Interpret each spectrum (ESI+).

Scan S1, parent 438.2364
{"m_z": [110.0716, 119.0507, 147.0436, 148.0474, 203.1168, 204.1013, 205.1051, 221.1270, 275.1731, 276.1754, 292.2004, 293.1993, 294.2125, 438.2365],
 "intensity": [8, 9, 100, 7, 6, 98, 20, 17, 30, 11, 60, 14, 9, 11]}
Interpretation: Tentative: Dicoumaroyl Spermidine (C25H31N3O4, [M+H]+), O=C(C=Cc1ccc(O)cc1)NCCCCNCCCNC(=O)C=Cc1ccc(O)cc1, or a close isomer. RT = 3.8 min.
Peaks: 438.2365 = precursor | 293.1993 = C20H25N2+ (loss of C5H7NO4) | 292.2004 = C16H26N3O2+ (loss of C9H6O2) | 275.1731 = C16H23N2O2+ (loss of C9H9NO2) | 221.1270 = C12H17N2O2+ | 204.1013 = C12H14NO2+ | 203.1168 = C12H15N2O+ | 147.0436 = C9H7O2+

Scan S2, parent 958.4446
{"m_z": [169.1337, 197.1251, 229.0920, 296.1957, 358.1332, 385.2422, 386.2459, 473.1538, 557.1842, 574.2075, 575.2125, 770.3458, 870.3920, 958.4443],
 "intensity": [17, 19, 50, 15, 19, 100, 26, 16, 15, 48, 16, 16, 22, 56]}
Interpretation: Not annotated. RT = 3.0 min

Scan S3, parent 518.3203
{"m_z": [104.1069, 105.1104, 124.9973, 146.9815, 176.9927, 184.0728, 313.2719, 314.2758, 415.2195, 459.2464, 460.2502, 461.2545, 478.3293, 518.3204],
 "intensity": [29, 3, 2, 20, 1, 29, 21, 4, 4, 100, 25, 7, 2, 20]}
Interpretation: Lipid LPC 16:0 (C24H50NO7P, [M+Na]+); chains and positions are not fixed. (p = 0.96). RT = 8.6 min.
Peaks: 518.3204 = precursor | 459.2464 = C21H41NaO7P+ (loss of C3H9N) | 313.2719 = C19H37O3+ | 146.9815 = C2H5NaO4P+ | 104.1069 = C5H14NO+

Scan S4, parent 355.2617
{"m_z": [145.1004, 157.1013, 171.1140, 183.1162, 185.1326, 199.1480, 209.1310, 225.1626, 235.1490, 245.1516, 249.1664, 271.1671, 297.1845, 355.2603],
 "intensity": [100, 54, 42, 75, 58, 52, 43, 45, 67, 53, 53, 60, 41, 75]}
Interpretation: The ion is C24H35O2+. (p = 0.92). RT = 6.3 min.
Peaks: 355.2603 = precursor | 297.1845 = C20H25O2+ (loss of C4H10) | 271.1671 = C18H23O2+ (loss of C6H12) | 245.1516 = C16H21O2+ (loss of C8H14) | 225.1626 = C17H21+ (loss of C7H14O2) | 209.1310 = C16H17+ (loss of C8H18O2) | 199.1480 = C15H19+ (loss of C9H16O2) | 185.1326 = C14H17+ (loss of C10H18O2) | 183.1162 = C14H15+ (loss of C10H20O2) | 157.1013 = C12H13+ (loss of C12H22O2) | 145.1004 = C11H13+
Possible structures for C24H38O4 [M+H-2H2O]+ (probability): 9% Apocholic acid, CC(CCC(=O)O)C1CCC2=C3CCC4CC(O)CCC4(C)C3CC(O)C21C | 6% 3a,7k-chenodeoxy-cholic-acid, CC(CCC(=O)O)C1CCC2C3C(=O)CC4CC(O)CCC4(C)C3CCC12C | 85% other

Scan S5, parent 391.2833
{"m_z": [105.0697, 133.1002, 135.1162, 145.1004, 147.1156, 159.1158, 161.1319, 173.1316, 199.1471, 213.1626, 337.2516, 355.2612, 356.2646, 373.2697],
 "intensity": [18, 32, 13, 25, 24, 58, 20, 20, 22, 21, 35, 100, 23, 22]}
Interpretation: The ion is C24H39O4+. Likely class: Steroids and steroid derivatives. (p = 1.00). RT = 6.4 min.
Peaks: 373.2697 = C24H37O3+ (loss of H2O) | 355.2612 = C24H35O2+ (loss of 2 H2O) | 337.2516 = C24H33O+ (loss of 3 H2O) | 213.1626 = C16H21+ (loss of C8H18O4) | 199.1471 = C15H19+ (loss of C9H20O4) | 173.1316 = C13H17+ | 161.1319 = C12H17+ | 159.1158 = C12H15+ | 147.1156 = C11H15+ | 145.1004 = C11H13+ | 135.1162 = C10H15+ | 133.1002 = C10H13+ | 105.0697 = C8H9+

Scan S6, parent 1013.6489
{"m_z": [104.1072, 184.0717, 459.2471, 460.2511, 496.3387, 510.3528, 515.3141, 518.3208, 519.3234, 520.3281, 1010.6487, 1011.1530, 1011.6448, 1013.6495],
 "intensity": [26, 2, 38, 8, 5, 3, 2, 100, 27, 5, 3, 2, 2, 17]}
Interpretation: The ion is C48H100N2NaO14P2+. (p = 0.99). RT = 8.7 min.
Peaks: 104.1072 = C5H14NO+

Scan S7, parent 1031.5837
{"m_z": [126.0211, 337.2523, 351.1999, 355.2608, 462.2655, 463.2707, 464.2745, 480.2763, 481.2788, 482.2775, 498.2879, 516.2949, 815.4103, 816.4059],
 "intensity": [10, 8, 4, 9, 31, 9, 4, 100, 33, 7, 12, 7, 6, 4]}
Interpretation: The ion is C52H91N2O14S2+. Likely class: Steroids and steroid derivatives. (p = 1.00). RT = 5.1 min.
Peaks: 355.2608 = C24H35O2+ | 126.0211 = C2H8NO3S+
Possible structures for C26H45NO7S [2M+H]+ (probability): 30% taurohyocholic acid, CC(CCC(=O)NCCS(=O)(=O)O)C1CCC2C3C(O)C(O)C4CC(O)CCC4(C)C3CCC12C | 70% other

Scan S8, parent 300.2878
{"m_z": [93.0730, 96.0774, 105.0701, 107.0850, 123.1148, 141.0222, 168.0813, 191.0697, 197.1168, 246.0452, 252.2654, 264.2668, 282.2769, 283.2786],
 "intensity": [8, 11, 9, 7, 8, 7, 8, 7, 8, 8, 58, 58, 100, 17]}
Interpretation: The ion is C18H38NO2+. (p = 1.00). RT = 8.2 min.
Peaks: 282.2769 = C18H36NO+ (loss of H2O) | 264.2668 = C18H34N+ (loss of 2 H2O) | 107.0850 = C8H11+ (loss of C10H27NO2) | 105.0701 = C8H9+ (loss of C10H29NO2)

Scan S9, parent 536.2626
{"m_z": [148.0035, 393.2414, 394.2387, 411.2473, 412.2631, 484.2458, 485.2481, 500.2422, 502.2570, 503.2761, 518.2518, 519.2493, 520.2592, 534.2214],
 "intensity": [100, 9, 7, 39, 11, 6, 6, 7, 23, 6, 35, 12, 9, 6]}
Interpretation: C26H43NNaO7S+; most likely C26H43NO7S as [M+Na]+. No structure assigned. Likely class: Steroids and steroid derivatives. (p = 0.95). RT = 5.3 min.
Peaks: 518.2518 = C26H41NNaO6S+ (loss of H2O) | 411.2473 = C24H36NaO4+ (loss of C2H7NO3S)
Possible structures for C26H43NO7S [M+Na]+ (probability): 6% CC(CCC(=O)NCCS(=O)(=O)O)C1CCC2C3C(O)C(=O)C4CC(O)CCC4(C)C3CCC12C (in silico) | 6% CC(CCC(=O)NCCS(=O)(=O)O)C1CCC2C3C(O)CC4CC(O)CCC4(C)C3CC(=O)C12C | 3% CC(CCC(=O)NCCS(=O)(=O)O)C1CCC2C3CC(=O)C4CC(O)C(O)CC4(C)C3CCC12C (in silico) | 85% other

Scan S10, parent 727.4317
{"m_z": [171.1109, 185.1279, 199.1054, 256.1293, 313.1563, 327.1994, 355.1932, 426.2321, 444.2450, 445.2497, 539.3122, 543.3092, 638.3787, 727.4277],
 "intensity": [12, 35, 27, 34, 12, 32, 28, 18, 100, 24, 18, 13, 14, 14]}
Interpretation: Not annotated. RT = 3.8 min

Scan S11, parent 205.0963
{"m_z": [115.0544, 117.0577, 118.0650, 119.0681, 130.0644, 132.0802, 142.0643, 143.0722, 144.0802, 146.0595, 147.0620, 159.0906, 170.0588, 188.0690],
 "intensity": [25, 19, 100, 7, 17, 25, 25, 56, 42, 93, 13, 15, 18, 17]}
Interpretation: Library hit: Tryptophan; C11H12N2O2; [M+H]+; NC(Cc1c[nH]c2ccccc12)C(=O)O. Belongs to Organoheterocyclic compounds / Indoles and derivatives. RT = 0.9 min.
Peaks: 188.0690 = C11H10NO2+ (loss of NH3) | 170.0588 = C11H8NO+ (loss of H2O + NH3) | 159.0906 = C10H11N2+ tryptophan immonium | 146.0595 = C9H8NO+ (loss of C2H5NO) | 144.0802 = C10H10N+ (loss of CH3NO2) | 143.0722 = C10H9N+• | 142.0643 = C10H8N+ (loss of CH5NO2) | 132.0802 = C9H10N+ from *Cc1c[nH]c2ccccc12 | 130.0644 = C9H8N+ indolylmethyl (quinolinium) | 118.0650 = C8H8N+ from *c1c[nH]c2ccccc12 | 117.0577 = C8H7N+• | 115.0544 = C9H7+ (loss of C2H6N2O2)

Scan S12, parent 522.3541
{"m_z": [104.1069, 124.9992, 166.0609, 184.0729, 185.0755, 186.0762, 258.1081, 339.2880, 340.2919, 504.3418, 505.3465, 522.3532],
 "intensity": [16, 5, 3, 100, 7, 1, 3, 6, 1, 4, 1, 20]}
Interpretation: LPC 18:1, C26H52NO7P, [M+H]+; lysophosphatidylcholine by its class-specific fragments. RT = 8.9 min.
Peaks: 522.3532 = precursor | 339.2880 = C21H39O3+ (loss of C5H14NO4P) | 184.0729 = C5H15NO4P+ | 124.9992 = C2H6O4P+ | 104.1069 = C5H14NO+

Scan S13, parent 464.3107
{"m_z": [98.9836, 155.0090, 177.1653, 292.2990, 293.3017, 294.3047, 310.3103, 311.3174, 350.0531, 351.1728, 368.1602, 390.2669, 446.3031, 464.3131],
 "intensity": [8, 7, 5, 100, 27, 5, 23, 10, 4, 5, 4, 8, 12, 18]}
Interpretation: C23H47NO6P+; most likely C23H46NO6P as [M+H]+. No structure assigned. (p = 0.92). RT = 9.0 min.
Peaks: 464.3131 = precursor | 446.3031 = C23H45NO5P+ (loss of H2O) | 310.3103 = C20H40NO+ (loss of C3H7O5P) | 292.2990 = C20H38N+ (loss of C3H9O6P) | 155.0090 = C3H8O5P+ | 98.9836 = H4O4P+
Possible structures for C23H46NO6P [M+H]+ (probability): 14% CCCCCC=CCC=CCCCCCCCCNCCOP(=O)(O)OCC(O)CO (in silico) | 86% other

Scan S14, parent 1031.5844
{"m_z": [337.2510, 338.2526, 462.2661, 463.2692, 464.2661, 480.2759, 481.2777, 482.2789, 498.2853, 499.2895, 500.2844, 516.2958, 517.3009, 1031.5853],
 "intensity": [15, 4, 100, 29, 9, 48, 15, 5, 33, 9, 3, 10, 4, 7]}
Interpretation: The ion is C52H91N2O14S2+. Likely class: Steroids and steroid derivatives. (p = 1.00). RT = 5.7 min

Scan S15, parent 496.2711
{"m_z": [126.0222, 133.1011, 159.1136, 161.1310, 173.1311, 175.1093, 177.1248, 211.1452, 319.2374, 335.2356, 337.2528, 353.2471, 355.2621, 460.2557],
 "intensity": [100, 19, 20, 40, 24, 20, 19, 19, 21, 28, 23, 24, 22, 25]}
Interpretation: The ion is C26H42NO6S+. (p = 0.95). RT = 5.2 min.
Peaks: 355.2621 = C24H35O2+ (loss of C2H7NO4S) | 353.2471 = C24H33O2+ (loss of C2H9NO4S) | 335.2356 = C24H31O+ (loss of C2H11NO5S) | 173.1311 = C13H17+ | 161.1310 = C12H17+ | 133.1011 = C10H13+ | 126.0222 = C2H8NO3S+

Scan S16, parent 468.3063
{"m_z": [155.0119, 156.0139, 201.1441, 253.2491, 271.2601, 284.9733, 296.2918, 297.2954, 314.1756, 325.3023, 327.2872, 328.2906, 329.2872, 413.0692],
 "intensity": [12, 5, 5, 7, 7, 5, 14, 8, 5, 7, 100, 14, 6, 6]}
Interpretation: Fragments are those of a lysophosphatidylethanolamine. Mass fits LPE 17:0, C22H46NO7P, as [M+H]+. Branching and the place of the chain on the backbone are not determined. RT = 9.0 min.
Peaks: 327.2872 = C20H39O3+ (loss of C2H8NO4P) | 296.2918 = C19H38NO+ (loss of C3H9O6P)

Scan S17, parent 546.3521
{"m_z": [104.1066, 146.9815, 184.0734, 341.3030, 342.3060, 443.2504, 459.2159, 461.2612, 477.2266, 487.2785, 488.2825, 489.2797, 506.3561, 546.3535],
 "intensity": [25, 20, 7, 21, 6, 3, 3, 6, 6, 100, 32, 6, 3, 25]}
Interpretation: Level 3: C26H54NO7P | [M+Na]+ | LPC 18:0 or isomer. Belongs to lysophosphatidylcholine. RT = 9.4 min.
Peaks: 546.3535 = precursor | 487.2785 = C23H45NaO7P+ (loss of C3H9N) | 443.2504 = C21H41NaO6P+ (loss of C5H13NO) | 341.3030 = C21H41O3+ | 146.9815 = C2H5NaO4P+ | 104.1066 = C5H14NO+

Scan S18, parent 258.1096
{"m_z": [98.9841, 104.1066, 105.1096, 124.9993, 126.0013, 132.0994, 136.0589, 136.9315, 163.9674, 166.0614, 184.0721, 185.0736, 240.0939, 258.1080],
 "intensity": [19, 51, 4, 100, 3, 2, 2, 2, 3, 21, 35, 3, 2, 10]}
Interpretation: Formula C8H20NO6P, ion [M+H]+. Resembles Glycero-3-phosphocholine (C[N+](C)(C)CCOP(=O)([O-])OCC(O)CO) but not peak for peak; possibly an isomer. RT = 0.8 min.
Peaks: 258.1080 = precursor | 184.0721 = C5H15NO4P+ (loss of C3H6O2) | 166.0614 = C5H13NO3P+ (loss of C3H8O3) | 124.9993 = C2H6O4P+ (loss of C6H15NO2) | 104.1066 = C5H14NO+ (loss of C3H7O5P) | 98.9841 = H4O4P+ (loss of C8H17NO2)

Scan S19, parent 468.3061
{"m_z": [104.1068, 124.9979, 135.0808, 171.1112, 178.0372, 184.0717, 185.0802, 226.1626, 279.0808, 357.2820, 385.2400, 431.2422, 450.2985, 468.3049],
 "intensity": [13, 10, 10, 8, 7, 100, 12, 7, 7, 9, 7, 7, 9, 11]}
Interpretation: LPC 14:0, C22H46NO7P, [M+H]+; lysophosphatidylcholine by its class-specific fragments. RT = 8.0 min.
Peaks: 468.3049 = precursor | 450.2985 = C22H45NO6P+ (loss of H2O) | 185.0802 = C9H13O4+ | 184.0717 = C5H15NO4P+ | 135.0808 = C9H11O+ | 104.1068 = C5H14NO+

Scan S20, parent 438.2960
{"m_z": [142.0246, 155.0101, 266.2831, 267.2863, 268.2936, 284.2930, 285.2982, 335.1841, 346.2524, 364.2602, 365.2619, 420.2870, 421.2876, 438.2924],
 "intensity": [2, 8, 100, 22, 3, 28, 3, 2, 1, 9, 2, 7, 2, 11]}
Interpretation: Tentative: LPE O-16:1 (C21H44NO6P, [M+H]+). The chain is known only by its carbons and double bonds. RT = 8.8 min.
Peaks: 438.2924 = precursor | 420.2870 = C21H43NO5P+ (loss of H2O) | 364.2602 = C18H39NO4P+ (loss of C3H6O2) | 284.2930 = C18H38NO+ (loss of C3H7O5P) | 266.2831 = C18H36N+ (loss of C3H9O6P) | 155.0101 = C3H8O5P+

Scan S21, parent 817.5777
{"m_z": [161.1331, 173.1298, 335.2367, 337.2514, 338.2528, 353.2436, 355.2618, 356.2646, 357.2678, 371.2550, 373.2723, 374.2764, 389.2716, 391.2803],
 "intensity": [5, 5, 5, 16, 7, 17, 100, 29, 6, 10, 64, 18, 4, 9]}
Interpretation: The ion is C48H81O10+. Likely class: Steroids and steroid derivatives. (p = 1.00). RT = 6.3 min.
Peaks: 391.2803 = C24H39O4+ | 373.2723 = C24H37O3+ | 371.2550 = C24H35O3+ | 355.2618 = C24H35O2+ | 337.2514 = C24H33O+ | 335.2367 = C24H31O+ | 161.1331 = C12H17+
Possible structures for C24H40O5 [2M+H]+ (probability): 30% cholic acid, CC(CCC(=O)O)C1CCC2C3C(O)CC4CC(O)CCC4(C)C3CC(O)C12C | 70% other

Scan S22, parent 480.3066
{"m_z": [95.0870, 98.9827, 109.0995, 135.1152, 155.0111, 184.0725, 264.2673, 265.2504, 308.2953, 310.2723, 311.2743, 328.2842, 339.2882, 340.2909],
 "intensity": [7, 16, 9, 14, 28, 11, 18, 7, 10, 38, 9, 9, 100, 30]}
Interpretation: The ion is C23H47NO7P+. Likely class: Glycerophospholipids. (p = 1.00). RT = 8.7 min.
Peaks: 339.2882 = C21H39O3+ (loss of C2H8NO4P) | 328.2842 = C19H38NO3+ (loss of C4H9O4P) | 310.2723 = C19H36NO2+ (loss of C4H11O5P) | 308.2953 = C20H38NO+ (loss of C3H9O6P) | 265.2504 = C18H33O+ | 264.2673 = C18H34N+ | 184.0725 = C5H15NO4P+ | 135.1152 = C10H15+ | 98.9827 = H4O4P+

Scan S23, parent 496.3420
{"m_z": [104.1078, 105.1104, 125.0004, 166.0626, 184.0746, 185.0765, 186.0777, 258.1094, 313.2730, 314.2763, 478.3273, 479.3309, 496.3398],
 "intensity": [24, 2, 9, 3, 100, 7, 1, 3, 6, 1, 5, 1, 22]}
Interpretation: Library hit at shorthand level: LPC 16:0 | C24H50NO7P | [M+H]+. Belongs to lysophosphatidylcholine. RT = 8.6 min.
Peaks: 496.3398 = precursor | 478.3273 = C24H49NO6P+ (loss of H2O) | 313.2730 = C19H37O3+ (loss of C5H14NO4P) | 258.1094 = C8H21NO6P+ | 184.0746 = C12H10NO+ | 166.0626 = C5H13NO3P+ | 125.0004 = C2H6O4P+ | 104.1078 = C5H14NO+

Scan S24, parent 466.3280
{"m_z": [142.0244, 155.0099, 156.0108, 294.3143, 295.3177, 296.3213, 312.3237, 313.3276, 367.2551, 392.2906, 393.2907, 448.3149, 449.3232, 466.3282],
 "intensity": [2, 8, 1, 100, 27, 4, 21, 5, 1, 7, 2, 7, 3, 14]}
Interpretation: C23H49NO6P+; most likely C23H48NO6P as [M+H]+. No structure assigned. (p = 0.98). RT = 9.6 min.
Peaks: 466.3282 = precursor | 448.3149 = C23H47NO5P+ (loss of H2O) | 392.2906 = C20H43NO4P+ (loss of C3H6O2) | 312.3237 = C20H42NO+ (loss of C3H7O5P) | 294.3143 = C20H40N+ (loss of C3H9O6P) | 155.0099 = C3H8O5P+
Possible structures for C23H48NO6P [M+H]+ (probability): 9% CCCCCCCCC=CCCCCCCCCNCCOP(=O)(O)OCC(O)CO (in silico) | 91% other

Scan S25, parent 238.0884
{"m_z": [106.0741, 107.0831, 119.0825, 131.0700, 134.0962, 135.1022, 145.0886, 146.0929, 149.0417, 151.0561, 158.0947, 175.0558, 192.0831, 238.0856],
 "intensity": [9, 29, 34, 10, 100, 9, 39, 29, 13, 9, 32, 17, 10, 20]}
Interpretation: C12H16NO2S+; most likely C12H15NO2S as [M+H]+. No structure assigned. Likely class: Carboxylic acids and derivatives. (p = 0.93). RT = 4.2 min.
Peaks: 192.0831 = C11H14NS+ (loss of CH2O2) | 175.0558 = C11H11S+ (loss of CH5NO2) | 151.0561 = C9H11S+ (loss of C3H5NO2) | 149.0417 = C9H9S+ (loss of C3H7NO2) | 145.0886 = C10H11N+• | 134.0962 = C9H12N+ (loss of C3H4O2S)
Possible structures for C12H15NO2S [M+H]+ (probability): 15% 2-(3,4-dimethylphenyl)-1,3-thiazolidine-4-carboxylic acid, Cc1ccc(C2NC(C(=O)O)CS2)cc1C | 15% 2-(3,5-dimethylphenyl)-1,3-thiazolidine-4-carboxylic acid, Cc1cc(C)cc(C2NC(C(=O)O)CS2)c1 | 70% other

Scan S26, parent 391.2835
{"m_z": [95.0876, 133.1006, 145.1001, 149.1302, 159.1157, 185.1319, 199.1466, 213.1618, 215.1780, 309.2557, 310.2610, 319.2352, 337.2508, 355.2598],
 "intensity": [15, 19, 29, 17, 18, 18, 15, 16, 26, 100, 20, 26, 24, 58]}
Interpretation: Formula C24H38O4, ion [M+H]+. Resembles 12-Ketolithocholic acid (CC(CCC(=O)O)C1CCC2C3CCC4CC(O)CCC4(C)C3CC(=O)C12C) but not peak for peak; possibly an isomer. (Lipids and lipid-like molecules > Steroids and steroid derivatives). RT = 7.4 min.
Peaks: 355.2598 = C24H35O2+ (loss of 2 H2O) | 337.2508 = C24H33O+ (loss of 3 H2O) | 309.2557 = C23H33+ (loss of CH6O4) | 215.1780 = C16H23+ (loss of C8H16O4) | 213.1618 = C16H21+ (loss of C8H18O4) | 199.1466 = C15H19+ (loss of C9H20O4) | 185.1319 = C14H17+ | 159.1157 = C12H15+ | 145.1001 = C11H13+ | 133.1006 = C10H13+

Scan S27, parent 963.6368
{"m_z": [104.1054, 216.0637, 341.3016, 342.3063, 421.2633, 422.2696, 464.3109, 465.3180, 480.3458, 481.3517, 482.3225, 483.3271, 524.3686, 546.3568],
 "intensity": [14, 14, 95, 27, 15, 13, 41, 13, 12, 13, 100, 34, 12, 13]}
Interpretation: The ion is C46H97N2O14P2+. Likely class: Glycerophospholipids. (p = 0.95). RT = 9.4 min.
Peaks: 464.3109 = C23H47NO6P+ | 341.3016 = C21H41O3+

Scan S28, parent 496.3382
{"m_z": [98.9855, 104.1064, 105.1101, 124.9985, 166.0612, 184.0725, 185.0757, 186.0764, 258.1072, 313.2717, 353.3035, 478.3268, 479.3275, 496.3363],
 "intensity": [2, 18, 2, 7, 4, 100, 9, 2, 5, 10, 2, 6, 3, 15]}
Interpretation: [M+H]+ of LPC 16:0, C24H50NO7P (rule-based lipid annotation). RT = 9.2 min.
Peaks: 496.3363 = precursor | 478.3268 = C24H49NO6P+ (loss of H2O) | 313.2717 = C19H37O3+ (loss of C5H14NO4P) | 184.0725 = C5H15NO4P+ | 166.0612 = C5H13NO3P+ | 124.9985 = C2H6O4P+ | 104.1064 = C5H14NO+

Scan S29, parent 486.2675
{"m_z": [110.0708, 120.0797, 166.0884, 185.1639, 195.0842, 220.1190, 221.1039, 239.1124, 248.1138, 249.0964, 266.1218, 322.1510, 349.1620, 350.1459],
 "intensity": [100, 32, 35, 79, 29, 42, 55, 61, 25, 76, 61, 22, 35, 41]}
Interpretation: No confident match or formula. RT = 4.1 min

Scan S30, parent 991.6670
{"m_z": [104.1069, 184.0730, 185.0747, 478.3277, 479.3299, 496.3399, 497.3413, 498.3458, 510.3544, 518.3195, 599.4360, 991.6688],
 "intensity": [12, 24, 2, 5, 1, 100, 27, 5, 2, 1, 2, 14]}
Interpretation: The ion is C48H101N2O14P2+. Likely class: Glycerophospholipids. (p = 0.98). RT = 8.6 min.
Peaks: 991.6688 = precursor | 184.0730 = C5H15NO4P+ | 104.1069 = C5H14NO+

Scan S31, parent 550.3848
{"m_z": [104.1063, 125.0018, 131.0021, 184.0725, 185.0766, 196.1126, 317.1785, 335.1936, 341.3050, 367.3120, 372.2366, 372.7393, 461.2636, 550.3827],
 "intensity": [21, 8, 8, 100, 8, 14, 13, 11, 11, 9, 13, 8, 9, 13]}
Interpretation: LPC 20:1, C28H56NO7P, [M+H]+; lysophosphatidylcholine by its class-specific fragments. The chain is known only by its carbons and double bonds. RT = 9.6 min.
Peaks: 550.3827 = precursor | 341.3050 = C21H41O3+ | 196.1126 = C14H14N+ | 184.0725 = C5H15NO4P+ | 104.1063 = C5H14NO+

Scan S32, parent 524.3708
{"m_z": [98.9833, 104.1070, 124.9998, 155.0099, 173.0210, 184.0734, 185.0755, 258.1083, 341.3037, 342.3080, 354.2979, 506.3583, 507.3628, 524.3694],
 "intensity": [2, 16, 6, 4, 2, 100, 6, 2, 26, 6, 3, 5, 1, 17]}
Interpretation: [M+H]+ of LPC 18:0, C26H54NO7P (rule-based lipid annotation). RT = 9.4 min.
Peaks: 524.3694 = precursor | 506.3583 = C26H53NO6P+ (loss of H2O) | 341.3037 = C21H41O3+ (loss of C5H14NO4P) | 184.0734 = C5H15NO4P+ | 124.9998 = C2H6O4P+ | 104.1070 = C5H14NO+

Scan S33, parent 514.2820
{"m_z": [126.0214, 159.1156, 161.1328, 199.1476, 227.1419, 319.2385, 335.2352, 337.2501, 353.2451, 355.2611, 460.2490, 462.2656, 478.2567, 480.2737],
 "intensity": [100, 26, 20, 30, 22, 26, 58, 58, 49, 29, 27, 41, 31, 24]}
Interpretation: Level 3: related to the [M+H]+ ion of taurohyocholic acid, CC(CCC(=O)NCCS(=O)(=O)O)C1CCC2C3C(O)C(O)C4CC(O)CCC4(C)C3CCC12C, with -H2 (-2.0157 Da). Ion C26H44NO7S+, neutral C26H43NO7S. The link is tentative. RT = 5.2 min.
Peaks: 460.2490 = C26H38NO4S+ (loss of 3 H2O) | 355.2611 = C24H35O2+ (loss of C2H9NO5S) | 353.2451 = C24H33O2+ (loss of C2H11NO5S) | 337.2501 = C24H33O+ (loss of C2H11NO6S) | 335.2352 = C24H31O+ (loss of C2H13NO6S) | 227.1419 = C16H19O+ | 199.1476 = C15H19+ | 161.1328 = C12H17+ | 159.1156 = C12H15+ | 126.0214 = C2H8NO3S+

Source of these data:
Organism: Mus musculus
Instrument: maXis
Preparation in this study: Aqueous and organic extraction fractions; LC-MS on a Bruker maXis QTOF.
Extract: aqueous
Dataset: Mouse dataset
